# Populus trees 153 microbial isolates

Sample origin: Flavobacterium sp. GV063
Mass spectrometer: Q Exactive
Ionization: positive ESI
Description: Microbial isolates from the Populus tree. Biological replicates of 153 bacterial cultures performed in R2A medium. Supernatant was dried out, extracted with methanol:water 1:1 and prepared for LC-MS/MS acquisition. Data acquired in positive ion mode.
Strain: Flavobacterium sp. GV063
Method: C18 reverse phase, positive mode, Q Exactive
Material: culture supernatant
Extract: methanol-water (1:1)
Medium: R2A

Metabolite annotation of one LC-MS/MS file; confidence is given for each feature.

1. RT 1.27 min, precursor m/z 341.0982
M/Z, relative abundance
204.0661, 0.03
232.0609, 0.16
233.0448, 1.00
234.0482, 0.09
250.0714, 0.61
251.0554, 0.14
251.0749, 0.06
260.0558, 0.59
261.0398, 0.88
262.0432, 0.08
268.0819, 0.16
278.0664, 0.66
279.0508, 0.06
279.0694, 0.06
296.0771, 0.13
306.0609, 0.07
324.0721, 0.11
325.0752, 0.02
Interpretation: Composition C14H17N2O8+; not identified further.
Fragment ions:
  324.0721 C14H14NO8+ (loss of NH3)
  306.0609 C14H12NO7+ (loss of H2O + NH3)
  296.0771 C13H14NO7+ (loss of CH3NO)
  279.0508 C13H11O7+ (loss of CH6N2O)
  278.0664 C13H12NO6+ (loss of CH5NO2)
  268.0819 C12H14NO6+ (loss of C2H3NO2)
  261.0398 C13H9O6+ (loss of CH8N2O2)
  260.0558 C13H10NO5+ (loss of CH7NO3)
  251.0554 C12H11O6+ (loss of C2H6N2O2)
  250.0714 C12H12NO5+ (loss of C2H5NO3)
  233.0448 C12H9O5+
  232.0609 C12H10NO4+

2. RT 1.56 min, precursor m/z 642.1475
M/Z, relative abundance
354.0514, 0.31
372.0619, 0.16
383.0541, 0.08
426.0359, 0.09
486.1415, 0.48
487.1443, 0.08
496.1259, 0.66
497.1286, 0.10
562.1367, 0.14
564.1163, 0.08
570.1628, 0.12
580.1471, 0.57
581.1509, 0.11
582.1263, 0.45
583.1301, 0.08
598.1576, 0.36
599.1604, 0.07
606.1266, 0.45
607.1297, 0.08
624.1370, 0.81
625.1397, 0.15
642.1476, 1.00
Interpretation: The ion is best explained as C24H30F2NO17+.
Fragment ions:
  642.1476 C24H30F2NO17+ precursor
  624.1370 C24H28F2NO16+ (loss of H2O)
  606.1266 C24H26F2NO15+ (loss of 2 H2O)
  598.1576 C23H30F2NO15+ (loss of CO2)
  582.1263 C22H26F2NO15+ (loss of C2H4O2)
  580.1471 C23H28F2NO14+ (loss of CH2O3)
  570.1628 C22H30F2NO14+ (loss of C2O3)
  564.1163 C22H24F2NO14+ (loss of C2H6O3)
  562.1367 C23H26F2NO13+ (loss of CH4O4)
  372.0619 C7H18NO16+
  354.0514 C7H16NO15+

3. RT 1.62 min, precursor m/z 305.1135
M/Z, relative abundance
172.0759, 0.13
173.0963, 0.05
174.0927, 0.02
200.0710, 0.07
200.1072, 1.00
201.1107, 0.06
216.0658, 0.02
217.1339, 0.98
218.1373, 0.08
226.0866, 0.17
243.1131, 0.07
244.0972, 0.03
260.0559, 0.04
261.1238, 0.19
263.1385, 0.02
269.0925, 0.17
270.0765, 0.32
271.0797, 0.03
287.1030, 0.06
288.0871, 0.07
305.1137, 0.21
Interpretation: Composition C15H17N2O5+; not identified further.
Fragment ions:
  305.1137 C15H17N2O5+ precursor
  288.0871 C15H14NO5+ (loss of NH3)
  287.1030 C15H15N2O4+ (loss of H2O)
  270.0765 C15H12NO4+ (loss of H2O + NH3)
  269.0925 C15H13N2O3+ (loss of 2 H2O)
  261.1238 C14H17N2O3+ (loss of CO2)
  260.0559 C13H10NO5+ (loss of C2H7N)
  243.1131 C14H15N2O2+ (loss of CH2O3)
  226.0866 C14H12NO2+ (loss of CH5NO3)
  217.1339 C13H17N2O+ (loss of C2O4)
  200.1072 C13H14NO+
  200.0710 C12H10NO2+
  173.0963 C12H13O+
  172.0759 C11H10NO+

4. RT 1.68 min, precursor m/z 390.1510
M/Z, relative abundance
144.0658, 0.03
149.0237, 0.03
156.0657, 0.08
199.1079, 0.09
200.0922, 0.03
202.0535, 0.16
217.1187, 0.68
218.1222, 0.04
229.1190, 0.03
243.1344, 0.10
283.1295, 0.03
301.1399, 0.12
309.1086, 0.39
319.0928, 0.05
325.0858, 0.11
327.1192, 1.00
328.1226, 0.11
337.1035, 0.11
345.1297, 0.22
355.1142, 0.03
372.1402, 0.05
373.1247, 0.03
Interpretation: Likely formula C15H23N3O9 ([M+H]+, ion C15H24N3O9+).
Fragment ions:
  372.1402 C15H22N3O8+ (loss of H2O)
  345.1297 C14H21N2O8+ (loss of CH3NO)
  337.1035 C15H17N2O7+ (loss of 2 H2O + NH3)
  327.1192 C14H19N2O7+ (loss of CH5NO2)
  319.0928 C15H15N2O6+ (loss of H9NO3)
  309.1086 C14H17N2O6+ (loss of CH7NO3)
  301.1399 C13H21N2O6+ (loss of C2H3NO3)
  243.1344 C11H19N2O4+
  217.1187 C9H17N2O4+
  199.1079 C9H15N2O3+
  156.0657 C7H10NO3+

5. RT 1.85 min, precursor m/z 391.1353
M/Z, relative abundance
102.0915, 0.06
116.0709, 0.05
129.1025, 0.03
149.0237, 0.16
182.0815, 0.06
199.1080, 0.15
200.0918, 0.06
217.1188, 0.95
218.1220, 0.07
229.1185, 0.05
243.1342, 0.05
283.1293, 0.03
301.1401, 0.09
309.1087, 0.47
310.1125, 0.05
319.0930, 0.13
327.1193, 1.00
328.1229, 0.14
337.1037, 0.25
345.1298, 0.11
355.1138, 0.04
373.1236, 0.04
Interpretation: Likely formula C15H22N2O10 ([M+H]+, ion C15H23N2O10+). Likely class: Carboxylic acids and derivatives.
Fragment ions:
  355.1138 C15H19N2O8+ (loss of 2 H2O)
  345.1298 C14H21N2O8+ (loss of CH2O2)
  337.1037 C15H17N2O7+ (loss of 3 H2O)
  327.1193 C14H19N2O7+ (loss of CH2O2 + H2O)
  319.0930 C15H15N2O6+ (loss of H8O4)
  309.1087 C14H17N2O6+ (loss of CH6O4)
  301.1401 C13H21N2O6+ (loss of C2H2O4)
  243.1342 C11H19N2O4+
  229.1185 C10H17N2O4+
  217.1188 C9H17N2O4+
  200.0918 C9H14NO4+
  199.1080 C9H15N2O3+
  182.0815 C9H12NO3+
  149.0237 C8H5O3+
  116.0709 C5H10NO2+
  102.0915 C5H12NO+

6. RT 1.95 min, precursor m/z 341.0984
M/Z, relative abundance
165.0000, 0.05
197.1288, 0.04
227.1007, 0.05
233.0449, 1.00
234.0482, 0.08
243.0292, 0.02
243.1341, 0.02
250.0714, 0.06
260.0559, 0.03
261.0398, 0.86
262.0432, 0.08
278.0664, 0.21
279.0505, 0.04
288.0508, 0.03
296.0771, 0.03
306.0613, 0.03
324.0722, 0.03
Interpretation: Composition C14H17N2O8+; not identified further.
Fragment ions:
  278.0664 C13H12NO6+ (loss of CH5NO2)
  261.0398 C13H9O6+ (loss of CH8N2O2)
  250.0714 C12H12NO5+ (loss of C2H5NO3)
  233.0449 C12H9O5+

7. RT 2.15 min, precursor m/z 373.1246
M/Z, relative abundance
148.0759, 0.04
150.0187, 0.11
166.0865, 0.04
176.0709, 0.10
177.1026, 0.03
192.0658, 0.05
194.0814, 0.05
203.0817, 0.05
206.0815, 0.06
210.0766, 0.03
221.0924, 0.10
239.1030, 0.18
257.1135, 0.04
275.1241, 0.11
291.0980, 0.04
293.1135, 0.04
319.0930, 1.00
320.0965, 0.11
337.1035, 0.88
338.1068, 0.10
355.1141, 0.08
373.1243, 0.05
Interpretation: Likely formula C15H20N2O9 ([M+H]+, ion C15H21N2O9+).
Fragment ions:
  373.1243 C15H21N2O9+ precursor
  355.1141 C15H19N2O8+ (loss of H2O)
  337.1035 C15H17N2O7+ (loss of 2 H2O)
  319.0930 C15H15N2O6+ (loss of 3 H2O)
  293.1135 C14H17N2O5+ (loss of CH4O4)
  275.1241 C11H19N2O6+ (loss of C4H2O3)
  239.1030 C11H15N2O4+
  221.0924 C11H13N2O3+
  206.0815 C11H12NO3+
  203.0817 C11H11N2O2+
  194.0814 C10H12NO3+
  192.0658 C10H10NO3+
  176.0709 C10H10NO2+
  150.0187 C7H4NO3+
  148.0759 C9H10NO+

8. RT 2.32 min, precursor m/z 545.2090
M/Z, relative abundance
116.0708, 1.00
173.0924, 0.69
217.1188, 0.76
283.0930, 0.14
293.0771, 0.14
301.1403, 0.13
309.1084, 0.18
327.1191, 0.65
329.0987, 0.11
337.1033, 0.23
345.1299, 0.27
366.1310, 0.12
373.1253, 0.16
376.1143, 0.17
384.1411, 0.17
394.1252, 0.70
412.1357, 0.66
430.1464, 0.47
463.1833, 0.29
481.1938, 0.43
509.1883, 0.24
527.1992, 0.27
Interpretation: Likely formula C22H32N4O12 ([M+H]+, ion C22H33N4O12+).
Fragment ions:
  527.1992 C22H31N4O11+ (loss of H2O)
  509.1883 C22H29N4O10+ (loss of 2 H2O)
  481.1938 C21H29N4O9+ (loss of CH2O2 + H2O)
  430.1464 C17H24N3O10+
  412.1357 C17H22N3O9+
  394.1252 C17H20N3O8+
  384.1411 C16H22N3O8+
  376.1143 C19H20O8+•
  373.1253 C15H21N2O9+
  345.1299 C14H21N2O8+
  337.1033 C15H17N2O7+
  329.0987 C13H17N2O8+
  327.1191 C14H19N2O7+
  309.1084 C14H17N2O6+
  301.1403 C13H21N2O6+
  293.0771 C13H13N2O6+
  283.0930 C12H15N2O6+
  217.1188 C9H17N2O4+
  173.0924 C7H13N2O3+
  116.0708 C5H10NO2+

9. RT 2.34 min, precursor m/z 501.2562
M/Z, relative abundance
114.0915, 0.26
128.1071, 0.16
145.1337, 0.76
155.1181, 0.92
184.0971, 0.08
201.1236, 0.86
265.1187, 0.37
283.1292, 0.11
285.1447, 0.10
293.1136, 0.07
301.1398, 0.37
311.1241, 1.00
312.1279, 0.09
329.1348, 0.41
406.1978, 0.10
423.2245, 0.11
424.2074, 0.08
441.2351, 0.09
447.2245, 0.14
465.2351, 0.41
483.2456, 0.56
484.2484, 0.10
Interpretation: Likely formula C22H36N4O9 ([M+H]+, ion C22H37N4O9+).
Fragment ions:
  483.2456 C22H35N4O8+ (loss of H2O)
  465.2351 C22H33N4O7+ (loss of 2 H2O)
  447.2245 C22H31N4O6+ (loss of 3 H2O)
  441.2351 C20H33N4O7+ (loss of C2H4O2)
  424.2074 C20H30N3O7+ (loss of C2H7NO2)
  423.2245 C20H31N4O6+ (loss of C2H6O3)
  406.1978 C20H28N3O6+ (loss of C2H9NO3)
  329.1348 C14H21N2O7+
  311.1241 C14H19N2O6+
  301.1398 C13H21N2O6+
  293.1136 C14H17N2O5+
  285.1447 C13H21N2O5+
  283.1292 C13H19N2O5+
  265.1187 C13H17N2O4+
  201.1236 C9H17N2O3+
  184.0971 C9H14NO3+
  155.1181 C8H15N2O+
  145.1337 C7H17N2O+
  128.1071 C7H14NO+
  114.0915 C6H12NO+

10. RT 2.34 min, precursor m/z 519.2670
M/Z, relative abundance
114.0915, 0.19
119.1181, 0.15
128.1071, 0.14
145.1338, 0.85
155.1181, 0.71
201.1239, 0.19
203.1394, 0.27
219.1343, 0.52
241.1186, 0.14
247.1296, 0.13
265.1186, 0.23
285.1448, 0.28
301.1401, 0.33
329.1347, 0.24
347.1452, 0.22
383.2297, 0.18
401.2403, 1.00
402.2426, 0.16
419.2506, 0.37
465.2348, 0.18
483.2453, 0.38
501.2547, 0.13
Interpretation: Likely formula C22H38N4O10 ([M+H]+, ion C22H39N4O10+). Likely class: Fatty Acyls.
Fragment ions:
  501.2547 C22H37N4O9+ (loss of H2O)
  483.2453 C22H35N4O8+ (loss of 2 H2O)
  465.2348 C22H33N4O7+ (loss of 3 H2O)
  419.2506 C18H35N4O7+
  401.2403 C18H33N4O6+
  383.2297 C18H31N4O5+
  347.1452 C14H23N2O8+
  329.1347 C14H21N2O7+
  301.1401 C13H21N2O6+
  285.1448 C13H21N2O5+
  265.1186 C13H17N2O4+
  247.1296 C10H19N2O5+
  241.1186 C11H17N2O4+
  219.1343 C9H19N2O4+
  203.1394 C9H19N2O3+
  201.1239 C9H17N2O3+
  155.1181 C8H15N2O+
  145.1338 C7H17N2O+
  128.1071 C7H14NO+
  119.1181 C5H15N2O+
  114.0915 C6H12NO+

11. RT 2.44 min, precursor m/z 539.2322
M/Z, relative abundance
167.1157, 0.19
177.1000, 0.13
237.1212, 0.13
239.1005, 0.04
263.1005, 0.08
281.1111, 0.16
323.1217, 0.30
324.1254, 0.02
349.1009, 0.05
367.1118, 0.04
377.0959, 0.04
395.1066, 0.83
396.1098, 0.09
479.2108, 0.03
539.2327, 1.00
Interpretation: Likely formula C22H36N4O10 ([M+Na]+, ion C22H36N4NaO10+).
Fragment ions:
  539.2327 C22H36N4NaO10+ precursor
  479.2108 C20H32N4NaO8+ (loss of C2H4O2)
  395.1066 C15H20N2NaO9+
  377.0959 C15H18N2NaO8+
  367.1118 C14H20N2NaO8+
  349.1009 C14H18N2NaO7+
  323.1217 C13H20N2NaO6+
  281.1111 C11H18N2NaO5+
  263.1005 C11H16N2NaO4+
  239.1005 C9H16N2NaO4+
  237.1212 C10H18N2NaO3+
  177.1000 C8H14N2NaO+
  167.1157 C7H16N2NaO+
Possible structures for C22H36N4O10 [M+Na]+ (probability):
  CC(=O)NCCCCCNC(=O)C(O)(CC(=O)O)CC(=O)NCCCCCN(O)C(=O)C=CC(=O)O (in silico), p=0.12
  other, p=0.88

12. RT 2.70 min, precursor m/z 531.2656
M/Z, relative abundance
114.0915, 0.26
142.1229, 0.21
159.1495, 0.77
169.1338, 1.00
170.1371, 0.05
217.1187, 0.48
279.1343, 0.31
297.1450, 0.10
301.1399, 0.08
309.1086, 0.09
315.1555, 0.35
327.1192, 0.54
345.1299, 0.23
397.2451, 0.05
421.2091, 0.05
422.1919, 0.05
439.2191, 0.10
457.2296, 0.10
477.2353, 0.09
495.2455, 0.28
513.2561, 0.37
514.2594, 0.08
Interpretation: Likely formula C23H38N4O10 ([M+H]+, ion C23H39N4O10+).
Fragment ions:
  513.2561 C23H37N4O9+ (loss of H2O)
  495.2455 C23H35N4O8+ (loss of 2 H2O)
  477.2353 C23H33N4O7+ (loss of 3 H2O)
  457.2296 C20H33N4O8+ (loss of C3H6O2)
  439.2191 C20H31N4O7+ (loss of C3H8O3)
  422.1919 C20H28N3O7+
  421.2091 C20H29N4O6+
  345.1299 C14H21N2O8+
  327.1192 C14H19N2O7+
  315.1555 C14H23N2O6+
  309.1086 C14H17N2O6+
  301.1399 C13H21N2O6+
  297.1450 C14H21N2O5+
  279.1343 C14H19N2O4+
  217.1187 C9H17N2O4+
  169.1338 C9H17N2O+
  159.1495 C8H19N2O+
  142.1229 C8H16NO+
  114.0915 C6H12NO+

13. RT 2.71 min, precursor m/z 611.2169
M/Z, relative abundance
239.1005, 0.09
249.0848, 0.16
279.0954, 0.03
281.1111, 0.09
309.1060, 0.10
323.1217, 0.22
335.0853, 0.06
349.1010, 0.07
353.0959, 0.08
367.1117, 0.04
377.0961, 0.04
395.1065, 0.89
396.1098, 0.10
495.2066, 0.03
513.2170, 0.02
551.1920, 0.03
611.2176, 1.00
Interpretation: Likely formula C24H36N4O13 ([M+Na]+, ion C24H36N4NaO13+).
Fragment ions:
  611.2176 C24H36N4NaO13+ precursor
  395.1065 C15H20N2NaO9+
  377.0961 C15H18N2NaO8+
  367.1117 C14H20N2NaO8+
  353.0959 C13H18N2NaO8+
  349.1010 C14H18N2NaO7+
  335.0853 C13H16N2NaO7+
  323.1217 C13H20N2NaO6+
  309.1060 C12H18N2NaO6+
  281.1111 C11H18N2NaO5+
  249.0848 C10H14N2NaO4+
  239.1005 C9H16N2NaO4+

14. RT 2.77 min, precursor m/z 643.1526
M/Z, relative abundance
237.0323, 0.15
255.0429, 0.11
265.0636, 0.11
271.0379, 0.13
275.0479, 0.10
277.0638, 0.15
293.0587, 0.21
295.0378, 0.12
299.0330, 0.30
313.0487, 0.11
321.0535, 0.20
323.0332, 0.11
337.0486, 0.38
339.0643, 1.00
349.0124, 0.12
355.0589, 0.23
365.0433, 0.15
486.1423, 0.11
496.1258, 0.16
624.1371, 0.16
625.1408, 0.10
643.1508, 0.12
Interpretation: Unassigned.

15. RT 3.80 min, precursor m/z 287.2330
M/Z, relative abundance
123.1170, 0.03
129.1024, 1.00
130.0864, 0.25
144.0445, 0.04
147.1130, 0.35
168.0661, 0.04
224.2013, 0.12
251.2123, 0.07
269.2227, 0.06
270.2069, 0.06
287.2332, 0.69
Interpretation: Likely formula C15H30N2O3 ([M+H]+, ion C15H31N2O3+).
Fragment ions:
  287.2332 C15H31N2O3+ precursor
  270.2069 C15H28NO3+ (loss of NH3)
  269.2227 C15H29N2O2+ (loss of H2O)
  251.2123 C15H27N2O+ (loss of 2 H2O)
  224.2013 C14H26NO+ (loss of CH5NO2)
  147.1130 C6H15N2O2+
  130.0864 C6H12NO2+
  129.1024 C6H13N2O+
Possible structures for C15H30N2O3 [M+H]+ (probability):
  CC(C)CCCCCC(=O)NC(CCCCN)C(=O)O (in silico), p=0.12
  Lys-C9:0, CCCCCCCCC(=O)NC(CCCCN)C(=O)O (in silico), p=0.03
  other, p=0.85

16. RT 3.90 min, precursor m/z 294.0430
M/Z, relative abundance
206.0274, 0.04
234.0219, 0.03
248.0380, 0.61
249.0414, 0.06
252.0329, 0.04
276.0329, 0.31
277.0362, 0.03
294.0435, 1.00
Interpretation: Likely formula C13H11NO5S ([M+H]+, ion C13H12NO5S+).
Fragment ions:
  294.0435 C13H12NO5S+ precursor
  276.0329 C13H10NO4S+ (loss of H2O)
  252.0329 C11H10NO4S+ (loss of C2H2O)
  248.0380 C12H10NO3S+ (loss of CH2O2)
  234.0219 C11H8NO3S+ (loss of C2H4O2)
  206.0274 C10H8NO2S+ (loss of C3H4O3)

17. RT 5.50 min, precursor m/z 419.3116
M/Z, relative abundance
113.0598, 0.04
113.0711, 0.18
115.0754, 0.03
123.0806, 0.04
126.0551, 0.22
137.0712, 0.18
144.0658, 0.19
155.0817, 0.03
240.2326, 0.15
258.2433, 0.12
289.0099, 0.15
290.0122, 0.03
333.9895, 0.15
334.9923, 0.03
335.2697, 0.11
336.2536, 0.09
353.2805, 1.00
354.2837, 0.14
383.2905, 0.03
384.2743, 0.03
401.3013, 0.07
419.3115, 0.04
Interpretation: Likely formula C21H42N2O6 ([M+H]+, ion C21H43N2O6+).
Fragment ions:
  419.3115 C21H43N2O6+ precursor
  401.3013 C21H41N2O5+ (loss of H2O)
  353.2805 C20H37N2O3+ (loss of CH6O3)
  336.2536 C20H34NO3+ (loss of CH9NO3)
  335.2697 C20H35N2O2+ (loss of CH8O4)
  258.2433 C15H32NO2+
  240.2326 C15H30NO+
  144.0658 C6H10NO3+
  137.0712 C7H9N2O+
  126.0551 C6H8NO2+
  123.0806 C8H11O+
  113.0711 C5H9N2O+

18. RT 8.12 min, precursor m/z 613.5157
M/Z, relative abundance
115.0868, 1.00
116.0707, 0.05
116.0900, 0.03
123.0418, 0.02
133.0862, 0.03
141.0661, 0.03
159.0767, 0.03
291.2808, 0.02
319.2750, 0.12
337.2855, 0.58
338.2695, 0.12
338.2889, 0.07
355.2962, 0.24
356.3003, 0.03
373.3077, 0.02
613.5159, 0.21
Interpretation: Likely formula C35H68N2O6 ([M+H]+, ion C35H69N2O6+).
Fragment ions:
  613.5159 C35H69N2O6+ precursor
  355.2962 C20H39N2O3+
  338.2695 C20H36NO3+
  337.2855 C20H37N2O2+
  319.2750 C20H35N2O+
  116.0707 C5H10NO2+
  115.0868 C5H11N2O+
Possible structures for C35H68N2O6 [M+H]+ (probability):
  CC(C)CCCCCCCCCC(O)CC(=O)OC(CCCCCCCCCC(C)C)CC(=O)NC(CCCN)C(=O)O (in silico), p=0.13
  other, p=0.87

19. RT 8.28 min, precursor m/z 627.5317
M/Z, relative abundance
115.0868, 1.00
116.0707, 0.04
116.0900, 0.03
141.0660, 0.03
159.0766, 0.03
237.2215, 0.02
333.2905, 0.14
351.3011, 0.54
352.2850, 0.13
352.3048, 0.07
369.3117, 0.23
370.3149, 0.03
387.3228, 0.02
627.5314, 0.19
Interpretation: Likely formula C36H70N2O6 ([M+H]+, ion C36H71N2O6+).
Fragment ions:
  627.5314 C36H71N2O6+ precursor
  369.3117 C21H41N2O3+
  352.2850 C21H38NO3+
  351.3011 C21H39N2O2+
  333.2905 C21H37N2O+
  115.0868 C5H11N2O+

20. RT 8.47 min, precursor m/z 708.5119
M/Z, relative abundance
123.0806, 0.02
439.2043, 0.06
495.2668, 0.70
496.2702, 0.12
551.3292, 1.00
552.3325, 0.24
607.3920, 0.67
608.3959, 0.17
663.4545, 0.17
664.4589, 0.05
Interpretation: Not annotated.

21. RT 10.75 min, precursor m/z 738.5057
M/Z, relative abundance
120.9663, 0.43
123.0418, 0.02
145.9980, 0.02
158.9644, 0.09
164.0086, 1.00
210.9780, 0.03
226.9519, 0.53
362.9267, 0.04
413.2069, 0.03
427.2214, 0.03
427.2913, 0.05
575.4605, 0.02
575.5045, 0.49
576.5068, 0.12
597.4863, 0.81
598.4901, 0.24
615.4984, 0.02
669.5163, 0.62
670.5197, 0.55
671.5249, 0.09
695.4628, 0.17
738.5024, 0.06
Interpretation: Likely formula C39H74NO8P ([M+Na]+, ion C39H74NNaO8P+). Likely class: Glycerophospholipids.
Fragment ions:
  738.5024 C39H74NNaO8P+ precursor
  695.4628 C37H69NaO8P+ (loss of C2H5N)
  670.5197 C38H73NO6P+ (loss of CHNaO2)
  575.5045 C37H67O4+
  164.0086 C2H8NNaO4P+

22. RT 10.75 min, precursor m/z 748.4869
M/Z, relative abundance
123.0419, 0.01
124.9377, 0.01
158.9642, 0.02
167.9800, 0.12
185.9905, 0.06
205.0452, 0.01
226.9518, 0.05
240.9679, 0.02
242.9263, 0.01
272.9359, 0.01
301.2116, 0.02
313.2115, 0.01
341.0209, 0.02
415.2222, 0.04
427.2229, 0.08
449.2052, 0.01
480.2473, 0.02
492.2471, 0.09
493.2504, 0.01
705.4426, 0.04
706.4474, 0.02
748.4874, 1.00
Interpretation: Not annotated.

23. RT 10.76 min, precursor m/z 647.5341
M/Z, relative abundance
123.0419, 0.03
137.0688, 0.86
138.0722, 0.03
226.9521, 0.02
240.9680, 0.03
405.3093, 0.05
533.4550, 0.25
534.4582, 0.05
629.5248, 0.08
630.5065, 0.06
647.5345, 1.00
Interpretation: Likely formula C37H72N2O5 ([M+Na]+, ion C37H72N2NaO5+).
Fragment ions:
  647.5345 C37H72N2NaO5+ precursor
  630.5065 C37H69NNaO5+ (loss of NH3)
  629.5248 C37H70N2NaO4+ (loss of H2O)
  405.3093 C22H42N2NaO3+
  137.0688 C5H10N2NaO+
Possible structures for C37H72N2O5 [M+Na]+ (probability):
  Ornithine-containing lipid, CC(C)CCCCCCCCCCCC(=O)OC(CCCCCCCCCCCC(C)C)CC(=O)NC(CCCN)C(=O)O, p=0.30
  NAOrn 15:0/17:0, CCCCCCCCCCCCCCC(=O)OC(CCCCCCCC)CCCCCCCC(=O)NC(CCCN)C(=O)O, p=0.04
  other, p=0.66
